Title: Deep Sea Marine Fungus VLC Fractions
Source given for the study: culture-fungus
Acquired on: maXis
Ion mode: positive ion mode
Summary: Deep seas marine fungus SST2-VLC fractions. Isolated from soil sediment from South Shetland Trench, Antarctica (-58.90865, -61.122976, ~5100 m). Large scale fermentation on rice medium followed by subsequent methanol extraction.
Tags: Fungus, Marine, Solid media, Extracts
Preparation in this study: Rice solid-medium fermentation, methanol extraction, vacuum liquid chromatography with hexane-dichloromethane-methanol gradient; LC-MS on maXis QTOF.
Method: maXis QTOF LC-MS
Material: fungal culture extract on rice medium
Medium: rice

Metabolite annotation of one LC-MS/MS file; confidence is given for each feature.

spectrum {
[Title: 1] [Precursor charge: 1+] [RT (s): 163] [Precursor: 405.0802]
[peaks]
1) 225.039 100 <C10H9O6+>
2) 373.054 55 <C18H13O9+ loss of CH4O>
3) 317.064 40 <C16H13O7+ loss of C3H4O3>
4) 355.044 31 <C18H11O8+ loss of CH6O2>
5) 405.081 28 <precursor>
6) 193.013 26 <C9H5O5+>
7) 137.022 20 <C7H5O3+>
8) 384.106 19
9) 243.064 17 <C14H11O4+>
10) 272.090 15
11) 345.058 15 <C17H13O8+ loss of C2H4O2>
12) 211.023 14 <C9H7O6+>
13) 327.049 13 <C17H11O7+ loss of C2H6O3>
14) 179.033 13 <C9H7O4+>
15) 299.054 12 <C16H11O6+>
16) 352.079 12 <C16H16O9+•>
17) 374.057 11
18) 271.059 11 <C15H11O5+>
19) 226.042 11
20) 165.018 10 <C8H5O4+>
21) 195.028 10 <C9H7O5+>
22) 318.070 10
23) 289.070 10 <C15H13O6+>
24) 197.059 10 <C13H9O2+>
25) 375.068 10 <C18H15O9+ loss of CH2O>
26) 113.023 10 <C5H5O3+>
27) 329.062 9
28) 215.069 9 <C13H11O3+>
29) 109.028 9 <C6H5O2+>
30) 298.070 8
31) 169.065 8 <C12H9O+>
32) 149.022 7
33) 167.033 6 <C8H7O4+>
34) 356.052 6
35) 357.057 6
36) 387.069 6 <C19H15O9+ loss of H2O>
}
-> Ion C19H17O10+, likely [M+H]+ of C19H16O10; structure open.

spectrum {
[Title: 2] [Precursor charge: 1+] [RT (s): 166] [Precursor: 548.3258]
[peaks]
1) 117.054 100 <C5H9O3+>
2) 548.326 54 <precursor>
3) 531.299 45 <C23H47O13+ loss of NH3>
4) 133.085 32 <C6H13O3+>
5) 177.111 18 <C8H17O4+>
6) 161.080 18 <C7H13O4+>
7) 532.304 13
8) 249.132 9 <C11H21O6+>
9) 205.106 9 <C9H17O5+>
10) 131.117 6
11) 221.138 6 <C10H21O5+>
12) 118.058 6
}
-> Ion C23H50NO13+, likely [M+NH4]+ of C23H46O13; structure open.
Structure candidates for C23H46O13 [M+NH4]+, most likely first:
COC(=O)COCCOCCOCCOCCOCCOCCOCCOCCOCCOCCO, p=45%
O=C(O)CCOCCOCCOCCOCCOCCOCCOCCOCCOCCOCCO, p=32%
CC(OCCOCCOCCOCCOCCOCCOCCOCCOCCOCCO)C(=O)O, p=3%
none of these, p=20%

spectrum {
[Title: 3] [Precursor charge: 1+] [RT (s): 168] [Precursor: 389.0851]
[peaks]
1) 357.060 100 <C18H13O8+ loss of CH4O>
2) 329.065 29 <C17H13O7+ loss of C2H4O2>
3) 301.070 19 <C16H13O6+ loss of C3H4O3>
4) 149.023 18 <C8H5O3+>
5) 358.063 17
6) 227.070 13 <C14H11O3+>
7) 389.086 12 <precursor>
8) 273.075 11 <C15H13O5+>
9) 199.075 9 <C13H11O2+>
10) 283.060 9 <C16H11O5+>
11) 195.028 8 <C9H7O5+>
12) 171.080 8 <C12H11O+>
13) 255.064 7 <C15H11O4+>
14) 311.054 7 <C17H11O6+ loss of C2H6O3>
15) 181.064 7 <C13H9O+>
16) 373.054 6 <C18H13O9+ loss of CH4>
17) 355.044 5 <C18H11O8+ loss of CH6O>
18) 153.069 5 <C12H9+>
19) 128.061 5
20) 330.068 5
21) 209.059 5 <C14H9O2+>
22) 371.076 4 <C19H15O8+ loss of H2O>
23) 167.033 4 <C8H7O4+>
24) 339.049 4 <C18H11O7+ loss of CH6O2>
}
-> The ion is C19H17O9+.

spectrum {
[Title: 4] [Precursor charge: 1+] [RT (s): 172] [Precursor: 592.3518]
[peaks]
1) 117.054 100 <C5H9O3+>
2) 592.352 85 <precursor>
3) 575.326 51 <C25H51O14+ loss of NH3>
4) 133.085 21 <C6H13O3+>
5) 177.111 14 <C8H17O4+>
6) 576.329 10
7) 161.080 10 <C7H13O4+>
8) 249.133 7 <C11H21O6+>
9) 195.027 6 <C9H7O5+>
10) 118.058 5
11) 221.137 5 <C10H21O5+>
12) 205.106 5 <C9H17O5+>
}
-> Ion C25H54NO14+, likely [M+NH4]+ of C25H50O14; structure open. Class: Carboxylic acids and derivatives.
Structure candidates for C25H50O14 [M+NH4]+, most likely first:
COC(=O)COCCOCCOCCOCCOCCOCCOCCOCCOCCOCCOCCO, p=44%
O=C(O)CCOCCOCCOCCOCCOCCOCCOCCOCCOCCOCCOCCO, p=6%
none of these, p=50%

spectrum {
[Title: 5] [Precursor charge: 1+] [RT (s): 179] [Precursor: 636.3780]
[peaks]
1) 636.378 100 <precursor>
2) 117.054 90 <C5H9O3+>
3) 619.350 47 <C27H55O15+ loss of NH3>
4) 177.112 22 <C8H17O4+>
5) 133.086 18 <C6H13O3+>
6) 620.356 12
7) 161.080 12 <C7H13O4+>
8) 249.132 7 <C11H21O6+>
9) 205.107 5 <C9H17O5+>
10) 221.139 4 <C10H21O5+>
11) 621.356 4
}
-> Ion C27H58NO15+, likely [M+NH4]+ of C27H54O15; structure open.
Structure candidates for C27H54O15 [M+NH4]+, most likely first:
COC(=O)COCCOCCOCCOCCOCCOCCOCCOCCOCCOCCOCCOCCO, p=36%
O=C(O)CCOCCOCCOCCOCCOCCOCCOCCOCCOCCOCCOCCOCCO, p=26%
none of these, p=38%
